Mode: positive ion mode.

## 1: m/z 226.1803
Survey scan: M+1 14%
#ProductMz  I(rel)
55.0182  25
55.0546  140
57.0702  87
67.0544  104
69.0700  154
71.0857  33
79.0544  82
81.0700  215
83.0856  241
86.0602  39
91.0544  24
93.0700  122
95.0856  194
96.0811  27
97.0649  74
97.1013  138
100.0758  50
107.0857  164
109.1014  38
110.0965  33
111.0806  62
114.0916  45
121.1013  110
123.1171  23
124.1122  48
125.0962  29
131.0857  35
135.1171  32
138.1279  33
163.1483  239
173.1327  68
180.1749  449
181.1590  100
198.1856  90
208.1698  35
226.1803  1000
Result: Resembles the [M+H-H2O]+ spectrum of FA 13:1;O2 (m/z 227.1642); the precursor differs by +HN -O. (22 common, 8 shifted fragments) That gives C13H24NO2+. Most simply O replaced by NH (such as acid to amide), position undetermined. The scaffold is a hypothesis. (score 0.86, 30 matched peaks). It comes off at 7.1 min. Collision energy 40.
Fragment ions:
55.0182 C3H3O+
55.0546 C4H7+
57.0702 C4H9+
67.0544 C5H7+
69.0700 C5H9+
71.0857 C5H11+
79.0544 C6H7+
81.0700 C6H9+
83.0856 C6H11+
93.0700 C7H9+
95.0856 C7H11+
96.0811 C6H10N+
97.0649 C6H9O+
97.1013 C7H13+
100.0758 C5H10NO+
107.0857 C8H11+
109.1014 C8H13+
110.0965 C7H12N+
111.0806 C7H11O+
114.0916 C6H12NO+
121.1013 C9H13+
123.1171 C9H15+
124.1122 C8H14N+
125.0962 C8H13O+
135.1171 C10H15+ (loss of C3H9NO2)
138.1279 C9H16N+ (loss of C4H8O2)
163.1483 C12H19+ (loss of CH5NO2)
180.1749 C12H22N+ (loss of CH2O2)
181.1590 C12H21O+ (loss of CH3NO)
226.1803 C13H24NO2+ (precursor)

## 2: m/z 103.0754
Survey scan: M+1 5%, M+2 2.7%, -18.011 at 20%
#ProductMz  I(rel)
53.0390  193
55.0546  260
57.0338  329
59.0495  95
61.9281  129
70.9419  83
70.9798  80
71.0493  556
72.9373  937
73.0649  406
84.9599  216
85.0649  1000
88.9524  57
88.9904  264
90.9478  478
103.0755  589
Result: Composition C5H11O2+; not identified further. It comes off at 7.2 min. Collision energy 40.
Fragment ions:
53.0390 C4H5+ (loss of CH6O2)
55.0546 C4H7+ (loss of CH4O2)
57.0338 C3H5O+ (loss of C2H6O)
59.0495 C3H7O+ (loss of C2H4O)
71.0493 C4H7O+ (loss of CH4O)
73.0649 C4H9O+ (loss of CH2O)
85.0649 C5H9O+ (loss of H2O)
103.0755 C5H11O2+ (precursor)

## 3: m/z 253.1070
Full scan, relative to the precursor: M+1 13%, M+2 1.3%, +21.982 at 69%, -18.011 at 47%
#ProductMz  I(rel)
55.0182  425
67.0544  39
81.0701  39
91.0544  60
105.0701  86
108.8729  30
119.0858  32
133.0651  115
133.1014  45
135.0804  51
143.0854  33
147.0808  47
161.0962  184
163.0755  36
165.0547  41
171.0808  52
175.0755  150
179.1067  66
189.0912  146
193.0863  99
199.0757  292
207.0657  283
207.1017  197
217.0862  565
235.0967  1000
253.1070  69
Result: Likely formula C13H16O5 ([M+H]+, ion C13H17O5+). It comes off at 7.2 min. Collision energy 40.
Fragment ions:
55.0182 C3H3O+
91.0544 C7H7+
105.0701 C8H9+
133.0651 C9H9O+
133.1014 C10H13+
135.0804 C9H11O+
147.0808 C10H11O+
161.0962 C11H13O+ (loss of C2H4O4)
165.0547 C9H9O3+ (loss of C4H8O2)
171.0808 C12H11O+ (loss of CH6O4)
175.0755 C11H11O2+ (loss of C2H6O3)
179.1067 C11H15O2+ (loss of C2H2O3)
189.0912 C12H13O2+ (loss of CH2O2 + H2O)
193.0863 C11H13O3+ (loss of C2H4O2)
199.0757 C13H11O2+ (loss of 3 H2O)
207.0657 C11H11O4+ (loss of C2H6O)
207.1017 C12H15O3+ (loss of CH2O2)
217.0862 C13H13O3+ (loss of 2 H2O)
235.0967 C13H15O4+ (loss of H2O)
253.1070 C13H17O5+ (precursor)

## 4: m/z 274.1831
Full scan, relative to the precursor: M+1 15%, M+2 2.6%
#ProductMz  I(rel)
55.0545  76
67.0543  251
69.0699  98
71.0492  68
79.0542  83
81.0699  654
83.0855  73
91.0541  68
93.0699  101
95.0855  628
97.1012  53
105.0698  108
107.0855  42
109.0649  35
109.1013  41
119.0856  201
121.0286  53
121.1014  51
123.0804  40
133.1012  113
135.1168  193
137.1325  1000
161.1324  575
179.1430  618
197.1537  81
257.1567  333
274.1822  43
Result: Composition C14H28NO2S+; not identified further. It comes off at 7.3 min. Collision energy 40.
Fragment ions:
55.0545 C4H7+
67.0543 C5H7+
69.0699 C5H9+
71.0492 C4H7O+
79.0542 C6H7+
81.0699 C6H9+
83.0855 C6H11+
91.0541 C7H7+
93.0699 C7H9+
95.0855 C7H11+
97.1012 C7H13+
105.0698 C8H9+
107.0855 C8H11+
109.1013 C8H13+
119.0856 C9H11+
121.1014 C9H13+
123.0804 C8H11O+
133.1012 C10H13+
135.1168 C10H15+
137.1325 C10H17+
161.1324 C12H17+
179.1430 C12H19O+ (loss of C2H9NOS)
197.1537 C12H21O2+ (loss of C2H7NS)
257.1567 C14H25O2S+ (loss of NH3)
274.1822 C14H28NO2S+ (precursor)

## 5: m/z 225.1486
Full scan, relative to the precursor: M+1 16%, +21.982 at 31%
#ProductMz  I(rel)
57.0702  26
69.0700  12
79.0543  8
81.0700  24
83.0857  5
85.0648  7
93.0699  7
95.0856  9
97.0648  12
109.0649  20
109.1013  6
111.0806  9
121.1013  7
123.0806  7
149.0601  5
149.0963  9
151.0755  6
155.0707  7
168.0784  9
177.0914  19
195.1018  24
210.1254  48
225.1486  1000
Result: Likely formula C13H20O3 ([M+H]+, ion C13H21O3+). It comes off at 7.3 min. Collision energy 40.
Fragment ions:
57.0702 C4H9+
69.0700 C5H9+
79.0543 C6H7+
81.0700 C6H9+
83.0857 C6H11+
85.0648 C5H9O+
93.0699 C7H9+
95.0856 C7H11+
97.0648 C6H9O+
109.0649 C7H9O+
109.1013 C8H13+
111.0806 C7H11O+
121.1013 C9H13+
123.0806 C8H11O+
149.0963 C10H13O+ (loss of C3H8O2)
151.0755 C9H11O2+ (loss of C4H10O)
155.0707 C8H11O3+ (loss of C5H10)
168.0784 C9H12O3+•
177.0914 C11H13O2+ (loss of C2H8O)
195.1018 C11H15O3+ (loss of C2H6)
210.1254 C12H18O3+•
225.1486 C13H21O3+ (precursor)

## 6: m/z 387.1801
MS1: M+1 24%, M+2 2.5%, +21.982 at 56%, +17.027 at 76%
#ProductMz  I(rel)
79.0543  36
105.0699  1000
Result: Composition C22H27O6+; not identified further. It comes off at 7.3 min. Collision energy 40.
Fragment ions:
105.0699 C8H9+

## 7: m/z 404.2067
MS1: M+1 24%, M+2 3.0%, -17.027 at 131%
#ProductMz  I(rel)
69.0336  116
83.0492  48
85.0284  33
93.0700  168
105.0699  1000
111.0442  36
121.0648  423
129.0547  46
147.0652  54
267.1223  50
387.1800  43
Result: Likely formula C22H26O6 ([M+NH4]+, ion C22H30NO6+). It comes off at 7.3 min. Collision energy 40.
Fragment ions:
69.0336 C4H5O+
83.0492 C5H7O+
93.0700 C7H9+
105.0699 C8H9+
121.0648 C8H9O+
129.0547 C6H9O3+
147.0652 C6H11O4+
267.1223 C14H19O5+
387.1800 C22H27O6+ (loss of NH3)
Possible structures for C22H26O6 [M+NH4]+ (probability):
Cc1ccc(C2OC3COC(c4ccc(C)cc4)OC3C(C(O)CO)O2)cc1: 0.47
Cc1ccc(C2OCC(C(O)C(O)C3COC(c4ccc(C)cc4)O3)O2)cc1: 0.09
Cc1ccccc1C1OC2COC(c3ccccc3C)OC2C(C(O)CO)O1: 0.04
Cc1ccc(C2OCC(C3OC(c4ccc(C)cc4)OC3C(O)CO)O2)cc1: 0.03
something else: 0.37

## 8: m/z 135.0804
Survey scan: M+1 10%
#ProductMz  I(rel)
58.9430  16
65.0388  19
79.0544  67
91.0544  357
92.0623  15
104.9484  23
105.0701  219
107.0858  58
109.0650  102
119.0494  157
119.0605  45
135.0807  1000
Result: Composition C9H11O+; not identified further. It comes off at 7.3 min. Collision energy 40.
Fragment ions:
65.0388 C5H5+ (loss of C4H6O)
79.0544 C6H7+ (loss of C3H4O)
91.0544 C7H7+ (loss of C2H4O)
105.0701 C8H9+ (loss of CH2O)
107.0858 C8H11+ (loss of CO)
109.0650 C7H9O+ (loss of C2H2)
119.0494 C8H7O+ (loss of CH4)
135.0807 C9H11O+ (precursor)
Possible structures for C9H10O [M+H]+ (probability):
2,4-Dimethylbenzaldehyde, Cc1ccc(C=O)c(C)c1: 0.30
3,4-Dimethylbenzaldehyde, Cc1ccc(C=O)cc1C: 0.10
3,5-Dimethylbenzaldehyde, Cc1cc(C)cc(C=O)c1: 0.03
something else: 0.57

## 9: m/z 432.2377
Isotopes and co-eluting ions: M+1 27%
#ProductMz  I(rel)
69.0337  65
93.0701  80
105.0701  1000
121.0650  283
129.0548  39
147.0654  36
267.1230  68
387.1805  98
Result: Best ion formula, uncertain: C24H34NO6+. It comes off at 7.3 min. Collision energy 40.
Fragment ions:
69.0337 C4H5O+
93.0701 C7H9+
105.0701 C8H9+
121.0650 C8H9O+
267.1230 C14H19O5+
387.1805 C22H27O6+ (loss of C2H7N)

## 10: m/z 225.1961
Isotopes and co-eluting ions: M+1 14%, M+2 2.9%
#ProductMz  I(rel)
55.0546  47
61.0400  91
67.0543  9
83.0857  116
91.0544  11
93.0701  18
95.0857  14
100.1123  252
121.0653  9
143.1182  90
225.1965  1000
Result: [M+H]+ of Dicyclohexylurea (C13H24N2O); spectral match. O=C(NC1CCCCC1)NC1CCCCC1. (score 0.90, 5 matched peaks). It comes off at 7.4 min. Collision energy 40.
Fragment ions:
55.0546 C4H7+
83.0857 C6H11+ (*C1CCCCC1)
100.1123 C6H14N+ (*NC1CCCCC1)
143.1182 C7H15N2O+ (*NC(=O)NC1CCCCC1)
225.1965 C13H25N2O+ (precursor)

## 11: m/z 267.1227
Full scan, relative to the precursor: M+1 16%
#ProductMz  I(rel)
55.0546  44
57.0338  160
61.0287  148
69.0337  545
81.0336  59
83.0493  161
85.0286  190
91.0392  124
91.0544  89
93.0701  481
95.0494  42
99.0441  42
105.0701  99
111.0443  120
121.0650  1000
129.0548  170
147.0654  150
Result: Composition C14H19O5+; not identified further. It comes off at 7.4 min. Collision energy 40.
Fragment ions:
55.0546 C4H7+
57.0338 C3H5O+
61.0287 C2H5O2+
69.0337 C4H5O+
81.0336 C5H5O+
83.0493 C5H7O+
85.0286 C4H5O2+
91.0392 C3H7O3+
91.0544 C7H7+
93.0701 C7H9+
95.0494 C6H7O+
99.0441 C5H7O2+
105.0701 C8H9+
111.0443 C6H7O2+
121.0650 C8H9O+
129.0548 C6H9O3+
147.0654 C6H11O4+

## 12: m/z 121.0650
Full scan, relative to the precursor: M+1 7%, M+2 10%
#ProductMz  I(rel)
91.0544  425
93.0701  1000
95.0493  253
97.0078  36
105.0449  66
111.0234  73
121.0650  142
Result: Composition C8H9O+; not identified further. Class: Benzene and substituted derivatives. It comes off at 7.4 min. Collision energy 40.
Fragment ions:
91.0544 C7H7+ (loss of CH2O)
93.0701 C7H9+ (loss of CO)
95.0493 C6H7O+ (loss of C2H2)
121.0650 C8H9O+ (precursor)

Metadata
Species: Mus musculus
Acquired on: Thermo Q Exactive HF hybrid Orbitrap
Sample: method: positive mode, BEH C18; treatment: cold exposure 4 C; time: 2 days; genotype: wild type; material: brown adipose tissue
Data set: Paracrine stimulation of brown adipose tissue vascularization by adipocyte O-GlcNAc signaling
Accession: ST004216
